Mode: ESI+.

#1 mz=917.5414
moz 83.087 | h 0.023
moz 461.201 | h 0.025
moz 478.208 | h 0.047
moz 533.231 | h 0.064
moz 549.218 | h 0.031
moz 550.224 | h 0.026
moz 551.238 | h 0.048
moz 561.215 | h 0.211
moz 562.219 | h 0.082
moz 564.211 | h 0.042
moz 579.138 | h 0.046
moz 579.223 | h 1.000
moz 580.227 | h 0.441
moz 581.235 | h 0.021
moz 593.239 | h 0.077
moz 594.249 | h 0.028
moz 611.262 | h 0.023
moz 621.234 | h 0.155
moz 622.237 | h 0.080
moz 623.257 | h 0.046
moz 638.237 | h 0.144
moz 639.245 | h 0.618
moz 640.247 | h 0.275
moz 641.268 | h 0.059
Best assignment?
Not annotated. Elutes at 7.1 min.

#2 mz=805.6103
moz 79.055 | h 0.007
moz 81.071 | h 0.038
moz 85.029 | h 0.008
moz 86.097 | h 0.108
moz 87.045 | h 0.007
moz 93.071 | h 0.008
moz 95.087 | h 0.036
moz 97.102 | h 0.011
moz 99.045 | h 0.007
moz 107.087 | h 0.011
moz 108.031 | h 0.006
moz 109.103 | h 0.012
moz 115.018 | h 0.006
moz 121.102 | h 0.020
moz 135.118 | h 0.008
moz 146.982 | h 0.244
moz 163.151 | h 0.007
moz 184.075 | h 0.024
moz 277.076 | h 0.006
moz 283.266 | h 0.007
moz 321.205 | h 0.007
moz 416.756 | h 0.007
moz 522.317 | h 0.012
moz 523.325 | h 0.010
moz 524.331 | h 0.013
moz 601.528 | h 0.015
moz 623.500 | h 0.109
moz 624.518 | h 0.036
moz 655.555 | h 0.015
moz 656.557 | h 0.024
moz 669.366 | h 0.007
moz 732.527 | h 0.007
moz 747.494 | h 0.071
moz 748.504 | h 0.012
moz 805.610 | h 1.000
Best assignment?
Not annotated. Elutes at 7.3 min.

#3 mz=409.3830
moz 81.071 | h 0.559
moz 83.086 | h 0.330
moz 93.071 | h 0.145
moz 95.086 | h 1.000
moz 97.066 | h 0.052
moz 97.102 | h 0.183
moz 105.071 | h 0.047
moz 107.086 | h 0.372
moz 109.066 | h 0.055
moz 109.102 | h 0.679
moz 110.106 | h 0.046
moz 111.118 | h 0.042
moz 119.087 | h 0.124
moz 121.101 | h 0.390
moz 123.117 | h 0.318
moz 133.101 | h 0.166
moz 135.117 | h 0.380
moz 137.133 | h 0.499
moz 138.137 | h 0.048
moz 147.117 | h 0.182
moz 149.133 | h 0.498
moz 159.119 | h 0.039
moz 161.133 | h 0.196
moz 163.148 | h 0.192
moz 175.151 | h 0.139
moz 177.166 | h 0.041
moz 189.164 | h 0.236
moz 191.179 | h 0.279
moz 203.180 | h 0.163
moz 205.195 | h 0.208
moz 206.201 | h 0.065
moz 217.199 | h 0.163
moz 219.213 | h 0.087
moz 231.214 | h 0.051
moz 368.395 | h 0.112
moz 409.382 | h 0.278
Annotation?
The ion is C30H49+. Elutes at 7.4 min.
Peak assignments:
- 409.382 C30H49+ (precursor)
- 205.195 C15H25+
- 203.180 C15H23+
- 191.179 C14H23+
- 189.164 C14H21+
- 163.148 C12H19+
- 161.133 C12H17+
- 149.133 C11H17+
- 147.117 C11H15+
- 137.133 C10H17+
- 135.117 C10H15+
- 133.101 C10H13+
- 123.117 C9H15+
- 121.101 C9H13+
- 111.118 C8H15+
- 109.102 C8H13+
- 107.086 C8H11+
- 105.071 C8H9+
- 97.102 C7H13+
- 95.086 C7H11+
- 83.086 C6H11+
- 81.071 C6H9+

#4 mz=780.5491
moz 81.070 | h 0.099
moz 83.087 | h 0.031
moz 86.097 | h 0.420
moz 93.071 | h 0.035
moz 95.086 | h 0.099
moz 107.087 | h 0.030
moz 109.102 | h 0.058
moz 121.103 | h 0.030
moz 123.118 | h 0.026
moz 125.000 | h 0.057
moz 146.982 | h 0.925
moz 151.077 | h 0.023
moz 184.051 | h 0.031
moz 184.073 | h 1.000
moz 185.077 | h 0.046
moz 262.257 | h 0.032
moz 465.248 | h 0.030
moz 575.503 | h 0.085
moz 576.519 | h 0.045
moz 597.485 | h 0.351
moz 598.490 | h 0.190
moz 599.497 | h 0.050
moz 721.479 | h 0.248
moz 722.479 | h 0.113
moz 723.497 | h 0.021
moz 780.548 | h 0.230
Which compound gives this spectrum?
The ion is C42H80NNaO8P+. Likely class: Glycerophospholipids. Elutes at 7.4 min.
Peak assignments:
- 780.548 C42H80NNaO8P+ (precursor)
- 721.479 C39H71NaO8P+ (C3H9N lost)
- 146.982 C2H5NaO4P+
- 109.102 C8H13+
- 95.086 C7H11+
- 86.097 C5H12N+
- 81.070 C6H9+

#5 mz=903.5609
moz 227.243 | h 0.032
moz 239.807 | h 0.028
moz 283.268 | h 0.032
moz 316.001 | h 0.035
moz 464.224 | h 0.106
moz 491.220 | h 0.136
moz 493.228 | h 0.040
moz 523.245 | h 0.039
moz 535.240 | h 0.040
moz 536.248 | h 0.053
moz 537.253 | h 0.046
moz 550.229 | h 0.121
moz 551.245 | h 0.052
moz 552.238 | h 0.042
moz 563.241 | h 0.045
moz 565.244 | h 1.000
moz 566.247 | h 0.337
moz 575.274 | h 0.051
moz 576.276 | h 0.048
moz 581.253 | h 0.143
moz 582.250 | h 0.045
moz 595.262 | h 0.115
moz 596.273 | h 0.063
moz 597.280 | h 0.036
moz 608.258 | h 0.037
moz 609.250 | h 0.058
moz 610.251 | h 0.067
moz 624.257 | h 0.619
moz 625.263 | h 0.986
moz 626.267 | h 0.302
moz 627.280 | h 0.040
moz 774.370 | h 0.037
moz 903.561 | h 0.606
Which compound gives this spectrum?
Not annotated. Elutes at 7.6 min.

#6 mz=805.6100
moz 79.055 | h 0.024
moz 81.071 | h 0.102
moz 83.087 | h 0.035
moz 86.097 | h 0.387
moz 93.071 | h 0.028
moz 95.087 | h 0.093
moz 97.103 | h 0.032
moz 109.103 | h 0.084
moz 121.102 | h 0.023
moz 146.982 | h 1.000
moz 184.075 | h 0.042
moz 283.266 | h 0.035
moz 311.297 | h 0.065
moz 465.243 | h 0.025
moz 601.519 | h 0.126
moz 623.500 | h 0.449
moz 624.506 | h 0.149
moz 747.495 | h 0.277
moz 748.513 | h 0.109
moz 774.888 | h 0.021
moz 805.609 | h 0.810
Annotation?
Unknown. Elutes at 7.6 min.

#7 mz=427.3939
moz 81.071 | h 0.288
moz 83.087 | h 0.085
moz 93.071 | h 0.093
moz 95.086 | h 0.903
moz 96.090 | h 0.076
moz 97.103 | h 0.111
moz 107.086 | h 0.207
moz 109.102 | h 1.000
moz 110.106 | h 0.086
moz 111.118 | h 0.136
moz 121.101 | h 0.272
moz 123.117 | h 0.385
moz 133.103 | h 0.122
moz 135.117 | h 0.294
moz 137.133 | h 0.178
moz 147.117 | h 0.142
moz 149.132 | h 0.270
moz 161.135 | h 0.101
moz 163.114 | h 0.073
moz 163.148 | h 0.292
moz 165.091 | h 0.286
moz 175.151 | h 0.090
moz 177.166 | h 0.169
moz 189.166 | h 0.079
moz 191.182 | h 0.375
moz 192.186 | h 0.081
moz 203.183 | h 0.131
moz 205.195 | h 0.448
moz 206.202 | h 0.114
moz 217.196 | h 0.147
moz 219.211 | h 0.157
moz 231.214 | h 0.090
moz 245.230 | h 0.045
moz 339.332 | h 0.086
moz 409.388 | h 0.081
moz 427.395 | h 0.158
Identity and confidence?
Ion C30H51O+, likely [M+H]+ of C30H50O; structure open. Likely class: Prenol lipids. Elutes at 7.6 min.
Possible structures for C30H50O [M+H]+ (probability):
- Friedelin, CC1C(=O)CCC2C1(C)CCC1C2(C)CCC2(C)C3CC(C)(C)CCC3(C)CCC12C, p=0.48
- Germanicol, CC1(C)C=C2C3CCC4C5(C)CCC(O)C(C)(C)C5CCC4(C)C3(C)CCC2(C)CC1, p=0.08
- CC1C(=O)CCC2C1(C)CCC1(C)C3(C)CCC4(C)CCC(C)(C)CC4C3CCC21C, p=0.05
- CC1CC(C)(C)CC2C1CCC1(C)C3CCC4(C)C(C)C(=O)CCC4C3(C)CCC21C, p=0.03
- something else, p=0.36
Peak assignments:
- 427.395 C30H51O+ (precursor)
- 219.211 C16H27+
- 217.196 C16H25+
- 205.195 C15H25+
- 163.148 C12H19+
- 149.132 C11H17+
- 147.117 C11H15+
- 137.133 C10H17+
- 135.117 C10H15+
- 123.117 C9H15+
- 121.101 C9H13+
- 109.102 C8H13+
- 107.086 C8H11+
- 95.086 C7H11+

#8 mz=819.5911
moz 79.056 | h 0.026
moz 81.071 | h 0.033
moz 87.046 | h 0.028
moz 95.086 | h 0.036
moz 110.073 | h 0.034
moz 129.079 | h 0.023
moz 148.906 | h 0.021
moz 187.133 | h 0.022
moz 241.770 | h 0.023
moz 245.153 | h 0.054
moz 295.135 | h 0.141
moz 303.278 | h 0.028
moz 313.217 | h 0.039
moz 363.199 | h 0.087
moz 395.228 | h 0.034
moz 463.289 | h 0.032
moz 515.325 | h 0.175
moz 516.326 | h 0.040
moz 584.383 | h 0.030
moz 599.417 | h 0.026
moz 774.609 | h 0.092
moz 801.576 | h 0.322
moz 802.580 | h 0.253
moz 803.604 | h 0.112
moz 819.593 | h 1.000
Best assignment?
Unknown. Elutes at 7.7 min.

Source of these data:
Species: Zea mays
Acquired on: Q-Exactive
Health: infected
Method: Q-Exactive LC-MS/MS
Data set: 3D-Maize I
Keywords: Maize, Metabolomics, LC-MS/MS
